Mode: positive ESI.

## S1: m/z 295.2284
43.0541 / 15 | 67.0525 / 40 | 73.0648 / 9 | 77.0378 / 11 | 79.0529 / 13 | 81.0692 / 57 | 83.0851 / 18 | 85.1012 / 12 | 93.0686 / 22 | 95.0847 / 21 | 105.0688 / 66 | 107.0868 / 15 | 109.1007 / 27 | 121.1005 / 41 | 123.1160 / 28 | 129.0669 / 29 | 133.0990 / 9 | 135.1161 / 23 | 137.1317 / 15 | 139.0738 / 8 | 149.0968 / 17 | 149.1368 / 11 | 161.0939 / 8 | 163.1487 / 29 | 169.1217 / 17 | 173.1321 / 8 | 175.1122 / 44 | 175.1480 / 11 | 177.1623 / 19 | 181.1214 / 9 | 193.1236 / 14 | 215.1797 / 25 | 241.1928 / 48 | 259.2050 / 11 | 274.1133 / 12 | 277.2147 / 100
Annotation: The ion is C18H31O3+. RT = 6.0 min.
Fragment ions: 277.2147 C18H29O2+ (H2O lost); 259.2050 C18H27O+ (2 H2O lost); 241.1928 C18H25+ (3 H2O lost); 181.1214 C11H17O2+ (C7H14O lost); 177.1623 C13H21+ (C5H10O3 lost); 169.1217 C10H17O2+ (C8H14O lost); 161.0939 C11H13O+ (C7H18O2 lost); 139.0738 C8H11O2+ (C10H20O lost); 137.1317 C10H17+ (C8H14O3 lost); 135.1161 C10H15+ (C8H16O3 lost); 123.1160 C9H15+ (C9H16O3 lost); 121.1005 C9H13+ (C9H18O3 lost); 109.1007 C8H13+ (C10H18O3 lost); 105.0688 C8H9+ (C10H22O3 lost); 95.0847 C7H11+; 93.0686 C7H9+; 85.1012 C6H13+; 83.0851 C6H11+; 81.0692 C6H9+; 79.0529 C6H7+; 77.0378 C6H5+; 73.0648 C4H9O+; 43.0541 C3H7+

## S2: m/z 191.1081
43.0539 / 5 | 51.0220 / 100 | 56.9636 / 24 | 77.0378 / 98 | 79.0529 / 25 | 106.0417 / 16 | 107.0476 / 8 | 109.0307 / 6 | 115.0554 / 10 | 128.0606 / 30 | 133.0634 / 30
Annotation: Tentative composition C12H15O2+. RT = 5.7 min.
Fragment ions: 133.0634 C9H9O+ (C3H6O lost); 128.0606 C10H8+•; 107.0476 C7H7O+ (C5H8O lost); 79.0529 C6H7+ (C6H8O2 lost); 77.0378 C6H5+ (C6H10O2 lost); 51.0220 C4H3+ (C8H12O2 lost); 43.0539 C3H7+ (C9H8O2 lost)

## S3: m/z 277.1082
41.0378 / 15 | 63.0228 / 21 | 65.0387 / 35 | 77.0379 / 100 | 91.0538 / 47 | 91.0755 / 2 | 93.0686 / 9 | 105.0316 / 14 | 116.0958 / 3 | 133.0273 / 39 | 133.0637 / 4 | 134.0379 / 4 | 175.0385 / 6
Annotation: Likely formula C15H16O5 ([M+H]+, ion C15H17O5+). RT = 5.8 min.
Chance of each structure for C15H16O5 [M+H]+: O=C1CC2C(CC(OC(=O)c3ccccc3)C2CO)O1, p=0.22; not listed, p=0.78
Fragment ions: 175.0385 C10H7O3+ (C5H10O2 lost); 133.0637 C9H9O+ (C6H8O4 lost); 133.0273 C8H5O2+ (C7H12O3 lost); 93.0686 C7H9+ (C8H8O5 lost); 91.0538 C7H7+ (C8H10O5 lost); 77.0379 C6H5+; 65.0387 C5H5+; 63.0228 C5H3+; 41.0378 C3H5+

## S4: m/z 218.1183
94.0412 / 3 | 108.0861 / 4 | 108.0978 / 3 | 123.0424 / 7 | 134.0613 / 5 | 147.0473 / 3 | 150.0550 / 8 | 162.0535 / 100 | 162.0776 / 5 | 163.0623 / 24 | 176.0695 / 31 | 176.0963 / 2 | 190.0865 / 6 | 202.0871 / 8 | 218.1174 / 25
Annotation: The ion is C13H16NO2+. RT = 5.8 min.
Fragment ions: 218.1174 C13H16NO2+ (precursor); 176.0695 C10H10NO2+ (C3H6 lost); 163.0623 C9H9NO2+•; 162.0535 C9H8NO2+ (C4H8 lost); 123.0424 C7H7O2+ (C6H9N lost)

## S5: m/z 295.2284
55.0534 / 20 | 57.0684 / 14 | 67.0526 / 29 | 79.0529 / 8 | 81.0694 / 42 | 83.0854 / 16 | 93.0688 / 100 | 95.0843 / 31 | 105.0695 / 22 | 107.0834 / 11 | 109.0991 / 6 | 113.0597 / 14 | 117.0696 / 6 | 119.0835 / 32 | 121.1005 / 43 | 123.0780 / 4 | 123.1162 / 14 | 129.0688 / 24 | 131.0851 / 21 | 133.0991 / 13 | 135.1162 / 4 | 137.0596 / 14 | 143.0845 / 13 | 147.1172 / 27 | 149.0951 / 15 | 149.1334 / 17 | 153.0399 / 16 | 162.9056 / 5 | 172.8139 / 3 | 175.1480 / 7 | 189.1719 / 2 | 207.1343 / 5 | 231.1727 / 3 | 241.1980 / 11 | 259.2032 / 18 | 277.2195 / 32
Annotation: Level 3: related to the [M+H]+ ion of Oxandrolone, CC12COC(=O)CC1CCC1C2CCC2(C)C1CCC2(C)O, with -C (-12.0000 Da). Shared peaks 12, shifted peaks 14. Formula C18H30O3, [M+H]+. The formula is firmer than the structure. RT = 6.0 min.
Fragment ions: 259.2032 C18H27O+ (2 H2O lost); 143.0845 C11H11+ (C7H20O3 lost); 135.1162 C10H15+ (C8H16O3 lost); 131.0851 C10H11+ (C8H20O3 lost); 123.1162 C9H15+ (C9H16O3 lost); 121.1005 C9H13+ (C9H18O3 lost); 117.0696 C9H9+ (C9H22O3 lost); 105.0695 C8H9+ (C10H22O3 lost); 95.0843 C7H11+; 93.0688 C7H9+; 83.0854 C6H11+; 81.0694 C6H9+; 79.0529 C6H7+; 55.0534 C4H7+

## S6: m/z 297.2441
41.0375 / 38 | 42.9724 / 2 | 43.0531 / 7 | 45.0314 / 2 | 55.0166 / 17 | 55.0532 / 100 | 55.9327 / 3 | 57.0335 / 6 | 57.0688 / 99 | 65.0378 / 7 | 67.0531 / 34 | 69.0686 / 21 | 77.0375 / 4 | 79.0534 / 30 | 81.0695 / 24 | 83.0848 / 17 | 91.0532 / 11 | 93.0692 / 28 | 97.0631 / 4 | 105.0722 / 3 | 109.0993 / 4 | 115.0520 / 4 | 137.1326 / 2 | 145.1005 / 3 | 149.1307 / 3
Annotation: The ion is C18H33O3+. RT = 5.8 min.
Fragment ions: 97.0631 C6H9O+; 93.0692 C7H9+; 91.0532 C7H7+; 83.0848 C6H11+; 81.0695 C6H9+; 79.0534 C6H7+; 77.0375 C6H5+; 69.0686 C5H9+; 67.0531 C5H7+; 65.0378 C5H5+; 57.0688 C4H9+; 57.0335 C3H5O+; 55.0532 C4H7+; 55.0166 C3H3O+; 43.0531 C3H7+; 41.0375 C3H5+

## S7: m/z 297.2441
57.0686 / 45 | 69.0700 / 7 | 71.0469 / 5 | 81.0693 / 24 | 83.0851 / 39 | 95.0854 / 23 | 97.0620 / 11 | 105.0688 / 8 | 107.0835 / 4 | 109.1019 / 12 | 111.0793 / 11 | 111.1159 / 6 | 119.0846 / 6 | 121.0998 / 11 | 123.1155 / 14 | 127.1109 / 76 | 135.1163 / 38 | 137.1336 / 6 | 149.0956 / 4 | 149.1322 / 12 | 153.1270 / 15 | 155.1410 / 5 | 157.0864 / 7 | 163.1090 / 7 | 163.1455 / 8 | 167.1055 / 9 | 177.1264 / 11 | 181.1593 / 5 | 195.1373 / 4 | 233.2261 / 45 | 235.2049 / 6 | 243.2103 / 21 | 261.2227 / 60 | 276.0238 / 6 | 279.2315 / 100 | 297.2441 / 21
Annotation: The ion is C18H33O3+. RT = 5.8 min.
Fragment ions: 279.2315 C18H31O2+ (H2O lost); 243.2103 C18H27+ (3 H2O lost); 235.2049 C16H27O+ (C2H6O2 lost); 233.2261 C17H29+ (CH2O2 + H2O lost); 195.1373 C12H19O2+ (C6H14O lost); 167.1055 C10H15O2+ (C8H18O lost); 155.1410 C10H19O+ (C8H14O2 lost); 153.1270 C10H17O+ (C8H16O2 lost); 149.1322 C11H17+ (C7H16O3 lost); 149.0956 C10H13O+ (C8H20O2 lost); 135.1163 C10H15+ (C8H18O3 lost); 127.1109 C8H15O+ (C10H18O2 lost); 123.1155 C9H15+ (C9H18O3 lost); 121.0998 C9H13+ (C9H20O3 lost); 119.0846 C9H11+ (C9H22O3 lost); 111.1159 C8H15+ (C10H18O3 lost); 111.0793 C7H11O+ (C11H22O2 lost); 105.0688 C8H9+ (C10H24O3 lost); 95.0854 C7H11+; 83.0851 C6H11+; 81.0693 C6H9+; 69.0700 C5H9+; 57.0686 C4H9+

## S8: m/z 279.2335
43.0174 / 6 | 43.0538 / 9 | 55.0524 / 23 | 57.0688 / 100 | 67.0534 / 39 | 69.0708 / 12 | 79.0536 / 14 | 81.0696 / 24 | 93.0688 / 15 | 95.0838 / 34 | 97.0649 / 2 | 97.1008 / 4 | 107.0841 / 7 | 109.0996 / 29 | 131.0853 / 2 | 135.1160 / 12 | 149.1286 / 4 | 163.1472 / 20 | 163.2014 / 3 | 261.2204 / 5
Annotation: The ion is C18H31O2+. RT = 5.8 min.
Fragment ions: 261.2204 C18H29O+ (H2O lost); 163.1472 C12H19+ (C6H12O2 lost); 135.1160 C10H15+ (C8H16O2 lost); 109.0996 C8H13+ (C10H18O2 lost); 107.0841 C8H11+ (C10H20O2 lost); 95.0838 C7H11+ (C11H20O2 lost); 93.0688 C7H9+ (C11H22O2 lost); 81.0696 C6H9+ (C12H22O2 lost); 79.0536 C6H7+; 67.0534 C5H7+; 57.0688 C4H9+; 43.0538 C3H7+; 43.0174 C2H3O+

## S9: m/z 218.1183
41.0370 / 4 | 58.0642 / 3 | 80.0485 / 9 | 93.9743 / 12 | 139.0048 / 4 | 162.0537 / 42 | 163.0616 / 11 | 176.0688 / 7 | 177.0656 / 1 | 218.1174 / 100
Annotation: The ion is C13H16NO2+. RT = 5.7 min.
Fragment ions: 218.1174 C13H16NO2+ (precursor); 176.0688 C10H10NO2+ (C3H6 lost); 163.0616 C9H9NO2+•; 162.0537 C9H8NO2+ (C4H8 lost); 80.0485 C5H6N+ (C8H10O2 lost); 58.0642 C3H8N+ (C10H8O2 lost)

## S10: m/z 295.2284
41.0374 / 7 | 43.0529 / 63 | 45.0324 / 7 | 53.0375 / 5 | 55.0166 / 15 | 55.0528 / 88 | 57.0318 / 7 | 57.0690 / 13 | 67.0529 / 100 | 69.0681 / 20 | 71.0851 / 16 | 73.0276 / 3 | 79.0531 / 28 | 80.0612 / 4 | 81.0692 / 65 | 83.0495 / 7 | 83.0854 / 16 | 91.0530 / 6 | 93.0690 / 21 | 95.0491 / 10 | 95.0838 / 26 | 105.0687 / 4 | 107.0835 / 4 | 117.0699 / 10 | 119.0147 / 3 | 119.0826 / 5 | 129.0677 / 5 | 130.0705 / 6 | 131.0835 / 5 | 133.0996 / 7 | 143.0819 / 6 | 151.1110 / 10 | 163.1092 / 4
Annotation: The ion is C18H31O3+. RT = 5.7 min.
Fragment ions: 151.1110 C10H15O+ (C8H16O2 lost); 133.0996 C10H13+ (C8H18O3 lost); 117.0699 C9H9+ (C9H22O3 lost); 95.0491 C6H7O+; 93.0690 C7H9+; 91.0530 C7H7+; 83.0854 C6H11+; 83.0495 C5H7O+; 81.0692 C6H9+; 79.0531 C6H7+; 71.0851 C5H11+; 67.0529 C5H7+; 57.0690 C4H9+; 55.0166 C3H3O+; 53.0375 C4H5+; 45.0324 C2H5O+; 41.0374 C3H5+

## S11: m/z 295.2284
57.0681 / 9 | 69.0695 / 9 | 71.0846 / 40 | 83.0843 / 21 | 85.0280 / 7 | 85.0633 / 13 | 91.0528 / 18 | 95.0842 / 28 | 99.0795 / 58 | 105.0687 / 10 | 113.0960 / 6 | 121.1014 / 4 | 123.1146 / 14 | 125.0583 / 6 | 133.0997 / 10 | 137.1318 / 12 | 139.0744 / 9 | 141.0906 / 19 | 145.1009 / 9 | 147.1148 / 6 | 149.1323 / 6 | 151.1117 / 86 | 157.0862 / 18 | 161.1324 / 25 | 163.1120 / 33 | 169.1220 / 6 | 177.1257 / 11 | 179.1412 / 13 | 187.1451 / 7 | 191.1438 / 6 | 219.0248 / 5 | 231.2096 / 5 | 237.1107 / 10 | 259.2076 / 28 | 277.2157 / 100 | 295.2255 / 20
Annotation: The ion is C18H31O3+. RT = 5.7 min.
Fragment ions: 295.2255 C18H31O3+ (precursor); 277.2157 C18H29O2+ (H2O lost); 231.2096 C17H27+ (CH2O2 + H2O lost); 179.1412 C12H19O+ (C6H12O2 lost); 177.1257 C12H17O+ (C6H14O2 lost); 169.1220 C10H17O2+ (C8H14O lost); 149.1323 C11H17+ (C7H14O3 lost); 147.1148 C11H15+ (C7H16O3 lost); 145.1009 C11H13+ (C7H18O3 lost); 141.0906 C8H13O2+ (C10H18O lost); 139.0744 C8H11O2+ (C10H20O lost); 137.1318 C10H17+ (C8H14O3 lost); 133.0997 C10H13+ (C8H18O3 lost); 125.0583 C7H9O2+ (C11H22O lost); 113.0960 C7H13O+ (C11H18O2 lost); 105.0687 C8H9+ (C10H22O3 lost); 99.0795 C6H11O+ (C12H20O2 lost); 95.0842 C7H11+; 91.0528 C7H7+; 85.0633 C5H9O+; 85.0280 C4H5O2+; 83.0843 C6H11+; 71.0846 C5H11+; 69.0695 C5H9+

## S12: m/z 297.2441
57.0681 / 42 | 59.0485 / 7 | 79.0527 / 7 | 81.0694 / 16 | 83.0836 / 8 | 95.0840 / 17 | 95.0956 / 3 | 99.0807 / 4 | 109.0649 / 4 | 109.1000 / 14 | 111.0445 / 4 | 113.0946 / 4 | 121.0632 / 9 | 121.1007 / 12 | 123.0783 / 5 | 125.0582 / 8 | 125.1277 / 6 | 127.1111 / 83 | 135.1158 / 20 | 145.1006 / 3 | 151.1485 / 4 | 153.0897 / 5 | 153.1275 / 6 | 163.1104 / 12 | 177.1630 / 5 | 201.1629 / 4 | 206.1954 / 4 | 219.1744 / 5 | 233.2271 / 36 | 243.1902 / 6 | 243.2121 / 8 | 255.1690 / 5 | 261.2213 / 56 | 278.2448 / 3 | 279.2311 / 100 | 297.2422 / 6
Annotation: The ion is C18H33O3+. RT = 5.9 min.
Fragment ions: 297.2422 C18H33O3+ (precursor); 279.2311 C18H31O2+ (H2O lost); 201.1629 C15H21+ (C3H12O3 lost); 177.1630 C13H21+ (C5H12O3 lost); 163.1104 C11H15O+ (C7H18O2 lost); 153.0897 C9H13O2+ (C9H20O lost); 135.1158 C10H15+ (C8H18O3 lost); 127.1111 C8H15O+ (C10H18O2 lost); 125.0582 C7H9O2+ (C11H24O lost); 121.1007 C9H13+ (C9H20O3 lost); 121.0632 C8H9O+ (C10H24O2 lost); 109.1000 C8H13+ (C10H20O3 lost); 109.0649 C7H9O+ (C11H24O2 lost); 95.0840 C7H11+; 81.0694 C6H9+; 79.0527 C6H7+; 59.0485 C3H7O+

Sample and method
Organism or sample type: Aspergillus christenseniae
MS platform: 6545 Q-TOF LC/MS
Study design: Screening of filamentous fungi for production of quinones (toluquinone, terreic acid, anthraquinones) on several agar and liquid media. Extracts of colonies, agar or supernatant were analysed by UHPLC-DAD-QTOF MS to see which strains and media yield the quinones.
Sample metadata: setting: agar plate screening; strain: IBT 22043; medium: malt extract autolysate agar (Oxoid)
Project: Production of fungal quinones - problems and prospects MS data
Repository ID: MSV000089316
